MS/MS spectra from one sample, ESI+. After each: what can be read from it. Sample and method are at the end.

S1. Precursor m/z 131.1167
85.0471 36
86.0594 215 C4H8NO+ (C2H7N lost)
86.0958 999 C5H12N+ (CH3NO lost)
99.0544 41
113.0700 75
113.0893 42
114.0540 66
114.0904 124 C6H12NO+ (NH3 lost)
131.1164 36 C6H15N2O+ precursor
-> Likely formula C6H14N2O ([M+H]+, ion C6H15N2O+). Likely class: Carboxylic acids and derivatives. It comes off at 21 s.
Chance of each structure for C6H14N2O [M+H]+: N-(5-aminopentyl)formamide, NCCCCCNC=O, p=0.10; isoleucinamide, CCC(C)C(N)C(N)=O, p=0.04; something else, p=0.86

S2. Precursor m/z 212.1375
84.0802 124 C5H10N+ (C5H8N2O2 lost)
86.0594 73 C4H8NO+ (C6H10N2O lost)
98.0592 67 C5H8NO+ (C5H10N2O lost)
109.0752 80 C6H9N2+ (C4H9NO2 lost)
110.0703 59 C5H8N3+ (C5H10O2 lost)
113.0700 67 C5H9N2O+ (C5H9NO lost)
115.0856 733 C5H11N2O+ (C5H7NO lost)
125.0699 160 C6H9N2O+ (C4H9NO lost)
127.0855 80 C6H11N2O+ (C4H7NO lost)
139.0853 128 C7H11N2O+ (C3H7NO lost)
141.1010 95 C7H13N2O+ (C3H5NO lost)
152.0804 100 C7H10N3O+ (C3H8O lost)
153.0646 74 C7H9N2O2+ (C3H9N lost)
153.1009 103 C8H13N2O+ (C2H5NO lost)
155.0802 66 C7H11N2O2+ (C3H7N lost)
167.0799 112 C8H11N2O2+ (C2H7N lost)
167.1165 266 C9H15N2O+ (CH3NO lost)
180.1118 63 C9H14N3O+ (CH4O lost)
194.1276 132 C10H16N3O+ (H2O lost)
195.0744 260
195.1110 555 C10H15N2O2+ (NH3 lost)
212.1379 999 C10H18N3O2+ precursor
-> Composition C10H18N3O2+; not identified further. It comes off at 23 s.

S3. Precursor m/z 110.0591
80.0490 13 C5H6N+ (CH2O lost)
81.0442 6
82.0646 96 C5H8N+ (CO lost)
83.0598 16
83.0676 7
87.0034 31
92.0487 14 C6H6N+ (H2O lost)
93.0440 49
93.0691 5
110.0589 999 C6H8NO+ precursor
-> Composition C6H8NO+; not identified further. Possibly formed in the source. It comes off at 26 s.

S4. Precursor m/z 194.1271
84.0802 33 C5H10N+ (C5H6N2O lost)
95.0596 23 C5H7N2+ (C5H9NO lost)
109.0751 38 C6H9N2+ (C4H7NO lost)
121.0750 31 C7H9N2+ (C3H7NO lost)
123.0542 34 C6H7N2O+ (C4H9N lost)
123.0906 42 C7H11N2+ (C3H5NO lost)
125.0699 29 C6H9N2O+ (C4H7N lost)
125.1062 63 C7H13N2+ (C3H3NO lost)
135.0427 23
135.0904 104 C8H11N2+ (C2H5NO lost)
149.0695 52 C8H9N2O+ (C2H7N lost)
149.1060 139 C9H13N2+ (CH3NO lost)
151.0852 43 C8H11N2O+ (C2H5N lost)
163.0848 56 C9H11N2O+ (CH5N lost)
165.1006 32 C9H13N2O+ (CH3N lost)
166.1324 33 C9H16N3+ (CO lost)
167.1165 21 C9H15N2O+ (HCN lost)
176.1168 89 C10H14N3+ (H2O lost)
177.0654 30
177.1006 352 C10H13N2O+ (NH3 lost)
177.1367 120
194.1273 999 C10H16N3O+ precursor
-> Composition C10H16N3O+; not identified further. It comes off at 30 s.

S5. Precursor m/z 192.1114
136.0746 125 C8H10NO+ (C2H4N2 lost)
165.1010 999 C9H13N2O+ (HCN lost)
174.0895 125
175.0850 41 C10H11N2O+ (NH3 lost)
192.1123 371 C10H14N3O+ precursor
-> Composition C10H14N3O+; not identified further. It comes off at 41 s.

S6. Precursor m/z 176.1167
80.0490 9 C5H6N+ (C5H8N2 lost)
93.0440 57 C5H5N2+ (C5H9N lost)
94.0643 13 C6H8N+ (C4H6N2 lost)
95.0596 57 C5H7N2+ (C5H7N lost)
106.0643 19 C7H8N+ (C3H6N2 lost)
107.0595 13 C6H7N2+ (C4H7N lost)
109.0751 137 C6H9N2+ (C4H5N lost)
121.0751 7 C7H9N2+ (C3H5N lost)
131.0592 31 C8H7N2+ (C2H7N lost)
133.0623 24 C7H7N3+•
133.0747 10 C8H9N2+ (C2H5N lost)
134.0701 27 C7H8N3+ (C3H6 lost)
135.0542 8
148.0745 9
148.0855 51 C8H10N3+ (C2H4 lost)
149.0696 22
149.1061 14 C9H13N2+ (HCN lost)
158.0950 10
159.0540 46
159.0905 17 C10H11N2+ (NH3 lost)
161.0928 7
176.1168 999 C10H14N3+ precursor
-> Composition C10H14N3+; not identified further. It comes off at 67 s.

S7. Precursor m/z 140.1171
81.0695 6 C6H9+ (CH5N3 lost)
82.0647 21 C5H8N+ (C2H6N2 lost)
83.0486 11
83.0679 30
84.0551 50 C3H6N3+ (C4H8 lost)
84.0803 18 C5H10N+ (C2H4N2 lost)
94.0644 18 C6H8N+ (CH6N2 lost)
95.0849 7
96.0439 8
96.0548 6 C4H6N3+ (C3H8 lost)
97.0627 44
98.0596 35
98.0705 60 C4H8N3+ (C3H6 lost)
98.0957 13 C6H12N+ (CH2N2 lost)
109.0468 13
111.0784 6
112.0748 22
116.9645 10
122.0593 16
140.1168 999 C7H14N3+ precursor
-> Likely formula C7H13N3 ([M+H]+, ion C7H14N3+). It comes off at 91 s.

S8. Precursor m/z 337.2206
84.0803 43 C5H10N+
86.0595 43 C4H8NO+
86.0959 177 C5H12N+
115.0857 39
120.0798 64 C8H10N+
127.0856 340 C6H11N2O+
129.1012 68 C6H13N2O+
169.1322 32
181.0955 56 C9H13N2O2+ (C8H16N2O lost)
183.1478 999 C10H19N2O+ (C7H10N2O2 lost)
211.1425 280 C11H19N2O2+ (C6H10N2O lost)
224.1379 34
240.1687 48 C12H22N3O2+ (C5H7NO lost)
250.1528 52 C13H20N3O2+ (C4H9NO lost)
268.1633 518 C13H22N3O3+ (C4H7N lost)
337.2202 123 C17H29N4O3+ precursor
-> C17H29N4O3+ fits the precursor and fragments; [M+H]+ of C17H28N4O3. Structure not assigned. It comes off at 105 s.

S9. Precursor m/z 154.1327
83.0124 9
84.0551 218 C3H6N3+ (C5H10 lost)
84.0803 35 C5H10N+ (C3H6N2 lost)
97.0640 12
98.0593 24
98.0704 8
108.0801 13 C7H10N+ (CH6N2 lost)
112.0749 71
126.0904 26
136.0747 65
154.1325 999 C8H16N3+ precursor
-> Likely formula C8H15N3 ([M+H]+, ion C8H16N3+). It comes off at 106 s.

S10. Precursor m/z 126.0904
79.0538 15 C6H7+ (CH5NO lost)
81.0694 81 C6H9+ (CH3NO lost)
83.0486 6 C5H7O+ (C2H5N lost)
83.0850 34 C6H11+ (HNCO lost)
84.0438 13 C4H6NO+ (C3H6 lost)
84.0802 22 C5H10N+ (C2H2O lost)
84.9591 67
93.0565 6
95.0485 7 C6H7O+ (CH5N lost)
97.0515 7
98.0593 12 C5H8NO+ (C2H4 lost)
98.0957 28 C6H12N+ (CO lost)
102.9695 18
108.0799 114 C7H10N+ (H2O lost)
109.0640 126 C7H9O+ (NH3 lost)
109.1002 8
111.0670 22
120.9800 13
126.0903 999 C7H12NO+ precursor
-> Composition C7H12NO+; not identified further. It comes off at 107 s.

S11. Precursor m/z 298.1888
84.0803 33
123.0907 999 C7H11N2+ (C11H13NO lost)
139.0855 131 C7H11N2O+ (C11H13N lost)
202.1210 430 C13H16NO+ (C5H8N2 lost)
203.1289 70
271.1781 247 C17H23N2O+ (HCN lost)
298.1888 284 C18H24N3O+ precursor
-> Tentative composition C18H24N3O+. It comes off at 113 s.

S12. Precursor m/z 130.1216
81.0694 117 C6H9+ (CH7NO lost)
87.0034 42
88.0750 217 C4H10NO+ (C3H6 lost)
112.1112 13 C7H14N+ (H2O lost)
113.9628 22
114.0904 25 C6H12NO+ (CH4 lost)
130.1216 999 C7H16NO+ precursor
-> Likely formula C7H15NO ([M+H]+, ion C7H16NO+). It comes off at 127 s.

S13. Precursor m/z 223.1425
84.0803 8 C5H10N+ (C7H9NO2 lost)
124.0747 8 C7H10NO+ (C5H9NO lost)
149.1063 9 C9H13N2+ (C3H6O2 lost)
150.0902 9 C9H12NO+ (C3H7NO lost)
153.1014 9 C8H13N2O+ (C4H6O lost)
163.0851 24 C9H11N2O+ (C3H8O lost)
164.1059 17 C10H14NO+ (C2H5NO lost)
167.0802 12 C8H11N2O2+ (C4H8 lost)
177.1010 27 C10H13N2O+ (C2H6O lost)
177.1372 10 C11H17N2+ (CH2O2 lost)
178.1206 10 C11H16NO+ (CH3NO lost)
180.0879 109 C9H12N2O2+•
181.0957 111 C9H13N2O2+ (C3H6 lost)
181.1302 9
185.0806 16
186.0885 39
195.1479 10 C11H19N2O+ (CO lost)
205.0956 33
205.1317 32 C12H17N2O+ (H2O lost)
206.1158 13 C12H16NO2+ (NH3 lost)
206.1530 12
223.1423 999 C12H19N2O2+ precursor
-> Composition C12H19N2O2+; not identified further. It comes off at 132 s.

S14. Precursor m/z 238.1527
80.0492 34
86.0960 103 C5H12N+ (C7H8N2O2 lost)
94.0644 35
109.0753 39
114.0904 57 C6H12NO+ (C6H8N2O lost)
121.0751 37
125.0700 999 C6H9N2O+ (C6H11NO lost)
137.0697 48 C7H9N2O+ (C5H11NO lost)
139.0490 35
139.0856 231 C7H11N2O+ (C5H9NO lost)
153.0648 43 C7H9N2O2+ (C5H11N lost)
165.1013 38
165.1369 48 C10H17N2+ (C2H3NO2 lost)
171.0904 87 C11H11N2+ (CH9NO2 lost)
179.1166 71 C10H15N2O+ (C2H5NO lost)
181.1321 39
193.0959 54 C10H13N2O2+ (C2H7N lost)
193.1322 361 C11H17N2O+ (CH3NO lost)
211.1212 34
220.1469 87
221.1269 333 C12H17N2O2+ (NH3 lost)
238.1541 826 C12H20N3O2+ precursor
-> Composition C12H20N3O2+; not identified further. It comes off at 149 s.

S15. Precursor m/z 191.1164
82.0647 30 C5H8N+ (C6H7NO lost)
94.0644 52 C6H8N+ (C5H7NO lost)
96.0801 43 C6H10N+ (C5H5NO lost)
105.9623 41
110.0593 43 C6H8NO+ (C5H7N lost)
121.0752 28 C7H9N2+ (C4H6O lost)
124.0748 63 C7H10NO+ (C4H5N lost)
132.0798 56 C9H10N+ (C2H5NO lost)
134.0953 33 C9H12N+ (C2H3NO lost)
135.0906 35 C8H11N2+ (C3H4O lost)
146.0952 88 C10H12N+ (CH3NO lost)
148.1108 50 C10H14N+ (HNCO lost)
149.0698 85 C8H9N2O+ (C3H6 lost)
149.1061 50 C9H13N2+ (C2H2O lost)
150.0901 40 C9H12NO+ (C2H3N lost)
160.0746 79 C10H10NO+ (CH5N lost)
162.0901 30 C10H12NO+ (CH3N lost)
163.0857 30 C9H11N2O+ (C2H4 lost)
163.1218 97 C10H15N2+ (CO lost)
164.1059 41 C10H14NO+ (HCN lost)
174.0894 100 C11H12NO+ (NH3 lost)
191.1164 999 C11H15N2O+ precursor
-> Composition C11H15N2O+; not identified further. It comes off at 167 s.

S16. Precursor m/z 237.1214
94.0281 999 C5H4NO+ (C7H13NO2 lost)
110.0593 53 C6H8NO+ (C6H9NO2 lost)
127.0743 54 C7H11O2+ (C5H6N2O lost)
128.0332 62 C5H6NO3+ (C7H11N lost)
138.0538 61 C7H8NO2+ (C5H9NO lost)
144.1009 67 C7H14NO2+ (C5H3NO lost)
205.0956 79 C11H13N2O2+ (CH4O lost)
-> Composition C12H17N2O3+; not identified further. It comes off at 191 s.

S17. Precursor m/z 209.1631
81.0692 14 C6H9+ (C6H12N2O lost)
84.0802 33 C5H10N+ (C7H11NO lost)
84.9590 38
94.0280 13 C5H4NO+ (C7H17N lost)
94.0643 16 C6H8N+ (C6H13NO lost)
108.0798 13 C7H10N+ (C5H11NO lost)
111.0908 13 C6H11N2+ (C6H10O lost)
122.0951 15 C8H12N+ (C4H9NO lost)
136.1108 14 C9H14N+ (C3H7NO lost)
138.1267 16 C9H16N+ (C3H5NO lost)
149.1058 26 C9H13N2+ (C3H8O lost)
149.1314 12 C11H17+ (CH4N2O lost)
150.1264 32 C10H16N+ (C2H5NO lost)
151.1106 14 C10H15O+ (C2H6N2 lost)
153.1009 146 C8H13N2O+ (C4H8 lost)
164.1419 15 C11H18N+ (CH3NO lost)
167.1530 15 C10H19N2+ (C2H2O lost)
168.1371 19 C10H18NO+ (C2H3N lost)
192.1363 18 C12H18NO+ (NH3 lost)
192.1725 22
194.1399 30 C11H18N2O+•
209.1632 999 C12H21N2O+ precursor
-> Composition C12H21N2O+; not identified further. It comes off at 194 s.

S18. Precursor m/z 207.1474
86.0959 34 C5H12N+ (C7H7NO lost)
94.0643 53 C6H8N+ (C6H11NO lost)
96.0799 20 C6H10N+ (C6H9NO lost)
106.0643 20 C7H8N+ (C5H11NO lost)
108.0800 21 C7H10N+ (C5H9NO lost)
120.0801 23 C8H10N+ (C4H9NO lost)
123.0545 21 C6H7N2O+ (C6H12 lost)
134.0954 19 C9H12N+ (C3H7NO lost)
137.0694 30 C7H9N2O+ (C5H10 lost)
140.1059 22 C8H14NO+ (C4H5N lost)
148.1105 45 C10H14N+ (C2H5NO lost)
150.0901 35 C9H12NO+ (C3H7N lost)
151.0852 48 C8H11N2O+ (C4H8 lost)
162.1264 82 C11H16N+ (CH3NO lost)
164.0933 21 C9H12N2O+•
164.1421 26 C11H18N+ (HNCO lost)
165.1008 60 C9H13N2O+ (C3H6 lost)
166.1215 21 C10H16NO+ (C2H3N lost)
176.1055 23 C11H14NO+ (CH5N lost)
179.1530 32 C11H19N2+ (CO lost)
190.1206 50 C12H16NO+ (NH3 lost)
207.1478 999 C12H19N2O+ precursor
-> Likely formula C12H18N2O ([M+H]+, ion C12H19N2O+). It comes off at 202 s.

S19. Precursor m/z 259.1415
79.0538 6 C6H7+ (C9H12N2O2 lost)
80.0491 6 C5H6N+ (C10H13NO2 lost)
81.0694 44 C6H9+ (C9H10N2O2 lost)
83.0598 41 C4H7N2+ (C11H12O2 lost)
84.0631 15
84.0802 7 C5H10N+ (C10H9NO2 lost)
91.0536 11 C7H7+ (C8H12N2O2 lost)
105.0688 7 C8H9+ (C7H10N2O2 lost)
107.0485 27 C7H7O+ (C8H12N2O lost)
109.0748 7 C6H9N2+ (C9H10O2 lost)
120.0799 12 C8H10N+ (C7H9NO2 lost)
122.0593 6 C7H8NO+ (C8H11NO lost)
134.0591 44 C8H8NO+ (C7H11NO lost)
134.0955 13 C9H12N+ (C6H7NO2 lost)
158.0951 6 C11H12N+ (C4H7NO2 lost)
172.1109 6 C12H14N+ (C3H5NO2 lost)
203.0793 40 C11H11N2O2+ (C4H8 lost)
214.1208 20 C14H16NO+ (CH3NO lost)
217.1318 12 C13H17N2O+ (C2H2O lost)
231.1472 16 C14H19N2O+ (CO lost)
241.1324 29 C15H17N2O+ (H2O lost)
259.1421 999 C15H19N2O2+ precursor
-> Likely formula C15H18N2O2 ([M+H]+, ion C15H19N2O2+). It comes off at 208 s.

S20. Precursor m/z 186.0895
84.9591 38
91.0532 19 C7H7+ (C5H5NO lost)
102.0905 136
117.0558 18
118.0641 441 C8H8N+ (C4H4O lost)
126.0536 17
128.0609 25
130.0643 30 C9H8N+ (C3H4O lost)
141.0680 19 C11H9+ (CH3NO lost)
143.0713 46 C10H9N+•
143.0836 14
144.0792 21 C10H10N+ (C2H2O lost)
158.0952 216 C11H12N+ (CO lost)
163.0007 17
168.0793 66 C12H10N+ (H2O lost)
186.0890 999 C12H12NO+ precursor
-> Composition C12H12NO+; not identified further. It comes off at 209 s.
Chance of each structure for C12H11NO [M+H]+: N-(2-ethynylphenyl)cyclopropanecarboxamide, C#Cc1ccccc1NC(=O)C1CC1, p=0.16; N-(2-ethynylphenyl)but-2-enamide, C#Cc1ccccc1NC(=O)C=CC, p=0.09; something else, p=0.75

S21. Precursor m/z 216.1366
91.0535 102 C7H7+ (C7H11NO lost)
105.0690 219 C8H9+ (C6H9NO lost)
110.0592 21 C6H8NO+ (C8H10 lost)
112.0749 35 C6H10NO+ (C8H8 lost)
117.0687 36 C9H9+ (C5H9NO lost)
119.0847 29 C9H11+ (C5H7NO lost)
124.0747 29 C7H10NO+ (C7H8 lost)
125.0825 32
129.0685 26 C10H9+ (C4H9NO lost)
138.0903 35 C8H12NO+ (C6H6 lost)
143.0846 19 C11H11+ (C3H7NO lost)
157.0999 46 C12H13+ (C2H5NO lost)
160.0741 19 C10H10NO+ (C4H8 lost)
171.1154 35 C13H15+ (CH3NO lost)
174.0896 44 C11H12NO+ (C3H6 lost)
175.1216 29
188.1056 20 C12H14NO+ (C2H4 lost)
188.1412 59 C13H18N+ (CO lost)
189.1375 31
198.1265 19 C14H16N+ (H2O lost)
199.1100 17 C14H15O+ (NH3 lost)
216.1370 999 C14H18NO+ precursor
-> Likely formula C14H17NO ([M+H]+, ion C14H18NO+). It comes off at 220 s.

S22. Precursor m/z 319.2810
85.1007 230 C6H13+
89.0590 999
95.0846 34
107.0692 33
133.0845 208
151.0954 314 C6H15O4+ (C12H24 lost)
-> Composition C18H39O4+; not identified further. Likely class: Organooxygen compounds. It comes off at 350 s.

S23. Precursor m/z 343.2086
80.9473 151
90.9759 51
105.0327 86 C7H5O+
111.0066 31
139.0015 701
157.0119 999 C6H5O5+ (C12H26O lost)
163.0742 52 C10H11O2+ (C8H20O4 lost)
175.0223 137 C6H7O6+ (C12H24 lost)
-> Likely formula C18H30O6 ([M+H]+, ion C18H31O6+). It comes off at 371 s.

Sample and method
Sample origin: Homo sapiens
Mass spectrometer: Q Exactive
Preparation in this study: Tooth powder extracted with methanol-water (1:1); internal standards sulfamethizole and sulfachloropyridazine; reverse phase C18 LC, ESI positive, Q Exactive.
Extract: methanol-water (1:1)
Material: tooth powder
Clinical group: no disease reported
Method: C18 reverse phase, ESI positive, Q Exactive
Title: phase2 1000 teeth
Keywords: Teeth, Stains
